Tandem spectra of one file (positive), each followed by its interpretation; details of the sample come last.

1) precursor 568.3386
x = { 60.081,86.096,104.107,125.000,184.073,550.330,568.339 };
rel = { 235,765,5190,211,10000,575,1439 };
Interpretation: [M+H]+ of LPC 22:6, C30H50NO7P (rule-based lipid annotation). The chain is known only by its carbons and double bonds. Retention time: 15.2 min.
Peak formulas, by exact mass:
86.096: C5H12N+
104.107: C5H14NO+
184.073: C5H15NO4P+
550.330: C30H49NO6P+ loss of H2O
568.339: precursor

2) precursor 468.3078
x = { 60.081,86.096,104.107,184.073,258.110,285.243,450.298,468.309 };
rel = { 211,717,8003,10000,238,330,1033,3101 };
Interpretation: LPC 14:0, C22H46NO7P, [M+H]+; lysophosphatidylcholine by its class-specific fragments. Retention time: 15.2 min.
Peak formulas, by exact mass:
86.096: C5H12N+
104.107: C5H14NO+
184.073: C5H15NO4P+
450.298: C22H45NO6P+ loss of H2O
468.309: precursor

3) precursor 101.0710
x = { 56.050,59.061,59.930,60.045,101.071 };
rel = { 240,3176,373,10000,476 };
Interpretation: Composition C4H9N2O+; not identified further. (p = 1.00). Retention time: 15.2 min.
Peak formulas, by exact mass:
59.061: C2H7N2+ loss of C2H2O
60.045: C2H6NO+ loss of C2H3N
101.071: precursor

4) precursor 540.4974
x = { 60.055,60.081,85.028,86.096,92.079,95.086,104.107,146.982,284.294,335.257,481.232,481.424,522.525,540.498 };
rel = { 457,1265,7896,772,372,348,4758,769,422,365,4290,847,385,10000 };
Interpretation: Level 3: CAR 26:0 | C33H65NO4 | [M+H]+. Retention time: 15.3 min.
Peak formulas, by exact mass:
60.081: C3H10N+
85.028: C4H5O2+
86.096: C5H12N+
95.086: C7H11+
104.107: C5H14NO+
284.294: C18H38NO+
481.424: C30H57O4+ loss of C3H9N
540.498: precursor

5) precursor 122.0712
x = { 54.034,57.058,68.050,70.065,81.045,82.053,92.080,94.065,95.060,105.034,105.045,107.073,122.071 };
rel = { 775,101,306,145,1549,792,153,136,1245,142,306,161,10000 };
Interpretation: Composition C6H8N3+; not identified further. (p = 1.00). Retention time: 15.3 min.
Peak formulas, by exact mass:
54.034: C3H4N+ loss of C3H4N2
68.050: C4H6N+ loss of C2H2N2
81.045: C4H5N2+ loss of C2H3N
95.060: C5H7N2+ loss of HCN
105.045: C6H5N2+ loss of NH3
122.071: precursor

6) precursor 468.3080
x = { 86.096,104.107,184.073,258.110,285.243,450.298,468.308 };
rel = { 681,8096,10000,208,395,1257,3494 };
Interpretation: LPC 14:0, C22H46NO7P, [M+H]+; lysophosphatidylcholine by its class-specific fragments. Retention time: 15.3 min.
Peak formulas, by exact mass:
86.096: C5H12N+
104.107: C5H14NO+
184.073: C5H15NO4P+
450.298: C22H45NO6P+ loss of H2O
468.308: precursor

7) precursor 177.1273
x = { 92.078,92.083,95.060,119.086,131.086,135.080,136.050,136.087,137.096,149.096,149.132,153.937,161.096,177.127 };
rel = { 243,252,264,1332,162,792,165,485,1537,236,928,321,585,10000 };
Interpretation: Composition C12H17O+; not identified further. (p = 1.00). Retention time: 15.4 min.
Peak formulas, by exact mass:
119.086: C9H11+ loss of C3H6O
131.086: C10H11+ loss of C2H6O
135.080: C9H11O+ loss of C3H6
137.096: C9H13O+ loss of C3H4
149.096: C10H13O+ loss of C2H4
149.132: C11H17+ loss of CO
161.096: C11H13O+ loss of CH4
177.127: precursor

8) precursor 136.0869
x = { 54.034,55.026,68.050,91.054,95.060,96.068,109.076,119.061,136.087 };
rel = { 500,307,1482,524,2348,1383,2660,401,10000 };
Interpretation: Composition C7H10N3+; not identified further. (p = 1.00). Retention time: 15.4 min.
Peak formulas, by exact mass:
54.034: C3H4N+ loss of C4H6N2
68.050: C4H6N+ loss of C3H4N2
95.060: C5H7N2+ loss of C2H3N
109.076: C6H9N2+ loss of HCN
119.061: C7H7N2+ loss of NH3
136.087: precursor

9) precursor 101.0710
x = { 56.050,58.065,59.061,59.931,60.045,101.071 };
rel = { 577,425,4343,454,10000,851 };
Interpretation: Composition C4H9N2O+; not identified further. (p = 1.00). Retention time: 15.4 min.
Peak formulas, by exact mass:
56.050: C3H6N+ loss of CH3NO
58.065: C3H8N+ loss of HNCO
59.061: C2H7N2+ loss of C2H2O
60.045: C2H6NO+ loss of C2H3N
101.071: precursor

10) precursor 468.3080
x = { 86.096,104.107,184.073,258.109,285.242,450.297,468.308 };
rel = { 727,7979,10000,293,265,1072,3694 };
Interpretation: [M+H]+ of LPC 14:0, C22H46NO7P (rule-based lipid annotation). Retention time: 15.5 min.
Peak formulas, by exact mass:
86.096: C5H12N+
104.107: C5H14NO+
184.073: C5H15NO4P+
450.297: C22H45NO6P+ loss of H2O
468.308: precursor

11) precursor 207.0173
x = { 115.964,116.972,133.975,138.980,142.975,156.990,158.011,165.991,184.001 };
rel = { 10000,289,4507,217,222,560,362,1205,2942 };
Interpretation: Unknown. Retention time: 15.5 min.

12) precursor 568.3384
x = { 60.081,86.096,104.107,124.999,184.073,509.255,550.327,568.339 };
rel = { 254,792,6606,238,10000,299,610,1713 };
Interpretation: [M+H]+ of LPC 22:6, C30H50NO7P (rule-based lipid annotation). Retention time: 15.5 min.
Peak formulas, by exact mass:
86.096: C5H12N+
104.107: C5H14NO+
184.073: C5H15NO4P+
550.327: C30H49NO6P+ loss of H2O
568.339: precursor

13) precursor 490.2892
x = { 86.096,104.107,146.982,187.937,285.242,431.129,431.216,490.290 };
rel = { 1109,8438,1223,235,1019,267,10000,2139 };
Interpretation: Lipid LPC 14:0 (C22H46NO7P, [M+Na]+), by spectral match. Retention time: 15.5 min.
Peak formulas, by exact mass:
86.096: C5H12N+
104.107: C5H14NO+
146.982: C2H5NaO4P+
285.242: C17H33O3+
431.216: C19H37NaO7P+ loss of C3H9N
490.290: precursor

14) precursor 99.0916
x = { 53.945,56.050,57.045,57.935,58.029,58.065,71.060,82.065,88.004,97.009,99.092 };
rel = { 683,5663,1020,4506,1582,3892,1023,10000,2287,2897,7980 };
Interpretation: Composition C5H11N2+; not identified further. (p = 1.00). Retention time: 15.6 min.
Peak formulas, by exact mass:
56.050: C3H6N+ loss of C2H5N
57.045: C2H5N2+ loss of C3H6
58.065: C3H8N+ loss of C2H3N
71.060: C3H7N2+ loss of C2H4
82.065: C5H8N+ loss of NH3
99.092: precursor

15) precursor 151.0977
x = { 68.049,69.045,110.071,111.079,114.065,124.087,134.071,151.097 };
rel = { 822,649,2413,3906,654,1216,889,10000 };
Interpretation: Composition C7H11N4+; not identified further. (p = 1.00). Retention time: 15.6 min.
Peak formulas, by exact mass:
68.049: C4H6N+ loss of C3H5N3
69.045: C3H5N2+ loss of C4H6N2
110.071: C5H8N3+ loss of C2H3N
124.087: C6H10N3+ loss of HCN
134.071: C7H8N3+ loss of NH3
151.097: precursor

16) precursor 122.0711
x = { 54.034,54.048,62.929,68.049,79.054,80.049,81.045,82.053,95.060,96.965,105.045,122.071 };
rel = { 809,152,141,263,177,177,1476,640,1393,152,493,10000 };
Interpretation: Composition C6H8N3+; not identified further. (p = 1.00). Retention time: 15.6 min.
Peak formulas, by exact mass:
54.034: C3H4N+ loss of C3H4N2
68.049: C4H6N+ loss of C2H2N2
80.049: C5H6N+ loss of CH2N2
81.045: C4H5N2+ loss of C2H3N
95.060: C5H7N2+ loss of HCN
105.045: C6H5N2+ loss of NH3
122.071: precursor

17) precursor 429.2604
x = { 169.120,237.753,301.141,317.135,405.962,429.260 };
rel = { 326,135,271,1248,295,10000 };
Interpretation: Composition C24H38NaO5+; not identified further. (p = 0.92). Retention time: 15.6 min.
Peak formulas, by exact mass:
169.120: C8H18NaO2+
301.141: C16H22NaO4+ loss of C8H16O
317.135: C16H22NaO5+ loss of C8H16
429.260: precursor

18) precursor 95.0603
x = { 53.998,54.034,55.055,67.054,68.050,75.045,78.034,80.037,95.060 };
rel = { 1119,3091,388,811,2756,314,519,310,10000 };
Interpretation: Composition C5H7N2+; not identified further. (p = 1.00). Retention time: 15.6 min.
Peak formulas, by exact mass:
54.034: C3H4N+ loss of C2H3N
55.055: C4H7+ loss of CN2
68.050: C4H6N+ loss of HCN
78.034: C5H4N+ loss of NH3
80.037: C4H4N2+•
95.060: precursor

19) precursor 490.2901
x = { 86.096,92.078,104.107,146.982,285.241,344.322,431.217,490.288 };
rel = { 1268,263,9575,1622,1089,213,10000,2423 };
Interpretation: [M+Na]+ of LPC 14:0, C22H46NO7P; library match, given at the level the spectrum supports. Belongs to lysophosphatidylcholine. Retention time: 15.7 min.
Peak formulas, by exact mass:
86.096: C5H12N+
104.107: C5H14NO+
146.982: C2H5NaO4P+
431.217: C19H37NaO7P+ loss of C3H9N
490.288: precursor

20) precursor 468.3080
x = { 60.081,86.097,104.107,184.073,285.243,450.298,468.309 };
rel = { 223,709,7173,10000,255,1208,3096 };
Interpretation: Fragments are those of a lysophosphatidylcholine. Mass fits LPC 14:0, C22H46NO7P, as [M+H]+. Retention time: 15.7 min.
Peak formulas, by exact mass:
86.097: C5H12N+
104.107: C5H14NO+
184.073: C5H15NO4P+
450.298: C22H45NO6P+ loss of H2O
468.309: precursor

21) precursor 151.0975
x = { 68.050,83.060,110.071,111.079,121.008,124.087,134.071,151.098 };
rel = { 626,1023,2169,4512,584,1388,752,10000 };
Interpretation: Composition C7H11N4+; not identified further. (p = 0.99). Retention time: 15.7 min.
Peak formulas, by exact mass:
68.050: C4H6N+ loss of C3H5N3
83.060: C4H7N2+ loss of C3H4N2
110.071: C5H8N3+ loss of C2H3N
124.087: C6H10N3+ loss of HCN
134.071: C7H8N3+ loss of NH3
151.098: precursor

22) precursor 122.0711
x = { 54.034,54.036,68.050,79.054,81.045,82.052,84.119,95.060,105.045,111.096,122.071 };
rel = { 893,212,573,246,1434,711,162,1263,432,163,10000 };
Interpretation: Composition C6H8N3+; not identified further. (p = 1.00). Retention time: 15.7 min.
Peak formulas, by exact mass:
54.034: C3H4N+ loss of C3H4N2
68.050: C4H6N+ loss of C2H2N2
81.045: C4H5N2+ loss of C2H3N
95.060: C5H7N2+ loss of HCN
105.045: C6H5N2+ loss of NH3
122.071: precursor

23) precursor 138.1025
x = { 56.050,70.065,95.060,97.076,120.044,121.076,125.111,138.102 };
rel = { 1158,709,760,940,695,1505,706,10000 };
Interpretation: Composition C7H12N3+; not identified further. (p = 0.98). Retention time: 15.7 min.
Peak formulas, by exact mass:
56.050: C3H6N+ loss of C4H6N2
70.065: C4H8N+ loss of C3H4N2
95.060: C5H7N2+ loss of C2H5N
97.076: C5H9N2+ loss of C2H3N
121.076: C7H9N2+ loss of NH3
138.102: precursor

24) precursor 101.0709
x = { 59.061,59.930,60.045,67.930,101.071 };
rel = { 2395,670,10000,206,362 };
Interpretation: Composition C4H9N2O+; not identified further. (p = 1.00). Retention time: 15.7 min.
Peak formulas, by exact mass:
59.061: C2H7N2+ loss of C2H2O
60.045: C2H6NO+ loss of C2H3N
101.071: precursor

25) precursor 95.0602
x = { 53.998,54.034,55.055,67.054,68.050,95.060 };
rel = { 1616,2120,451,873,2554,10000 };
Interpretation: Composition C5H7N2+; not identified further. (p = 1.00). Retention time: 15.8 min.
Peak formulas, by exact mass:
54.034: C3H4N+ loss of C2H3N
55.055: C4H7+ loss of CN2
68.050: C4H6N+ loss of HCN
95.060: precursor

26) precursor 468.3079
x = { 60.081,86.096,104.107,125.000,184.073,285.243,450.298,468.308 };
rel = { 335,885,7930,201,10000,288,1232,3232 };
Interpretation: LPC 14:0, C22H46NO7P, [M+H]+; lysophosphatidylcholine by its class-specific fragments. Retention time: 15.8 min.
Peak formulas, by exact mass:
86.096: C5H12N+
104.107: C5H14NO+
184.073: C5H15NO4P+
450.298: C22H45NO6P+ loss of H2O
468.308: precursor

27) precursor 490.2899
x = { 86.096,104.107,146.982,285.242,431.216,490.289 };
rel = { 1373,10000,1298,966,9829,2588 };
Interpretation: LPC 14:0, C22H46NO7P, [M+Na]+ (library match). Retention time: 15.8 min.
Peak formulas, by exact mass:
86.096: C5H12N+
104.107: C5H14NO+
146.982: C2H5NaO4P+
285.242: C17H33O3+
431.216: C19H37NaO7P+ loss of C3H9N
490.289: precursor

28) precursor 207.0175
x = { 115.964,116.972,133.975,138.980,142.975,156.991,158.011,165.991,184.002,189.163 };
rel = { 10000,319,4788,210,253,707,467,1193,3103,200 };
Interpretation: Not annotated. Retention time: 15.8 min.

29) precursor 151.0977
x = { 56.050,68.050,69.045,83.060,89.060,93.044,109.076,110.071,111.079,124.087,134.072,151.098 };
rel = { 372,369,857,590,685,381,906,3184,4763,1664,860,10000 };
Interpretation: Composition C7H11N4+; not identified further. (p = 0.99). Retention time: 15.8 min.
Peak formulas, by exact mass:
56.050: C3H6N+ loss of C4H5N3
68.050: C4H6N+ loss of C3H5N3
69.045: C3H5N2+ loss of C4H6N2
83.060: C4H7N2+ loss of C3H4N2
93.044: C5H5N2+ loss of C2H6N2
109.076: C6H9N2+ loss of CH2N2
110.071: C5H8N3+ loss of C2H3N
124.087: C6H10N3+ loss of HCN
134.072: C7H8N3+ loss of NH3
151.098: precursor

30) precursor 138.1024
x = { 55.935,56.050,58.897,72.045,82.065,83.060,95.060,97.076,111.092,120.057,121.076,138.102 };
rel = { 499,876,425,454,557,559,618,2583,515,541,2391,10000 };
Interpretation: Composition C7H12N3+; not identified further. (p = 0.98). Retention time: 15.8 min.
Peak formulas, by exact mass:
56.050: C3H6N+ loss of C4H6N2
82.065: C5H8N+ loss of C2H4N2
83.060: C4H7N2+ loss of C3H5N
95.060: C5H7N2+ loss of C2H5N
97.076: C5H9N2+ loss of C2H3N
111.092: C6H11N2+ loss of HCN
121.076: C7H9N2+ loss of NH3
138.102: precursor

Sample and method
Organism: Homo sapiens
Run details: method: LC-MS/MS positive, data-dependent MS2 setting IE1; material: plasma (reference material SRM 1950)
Data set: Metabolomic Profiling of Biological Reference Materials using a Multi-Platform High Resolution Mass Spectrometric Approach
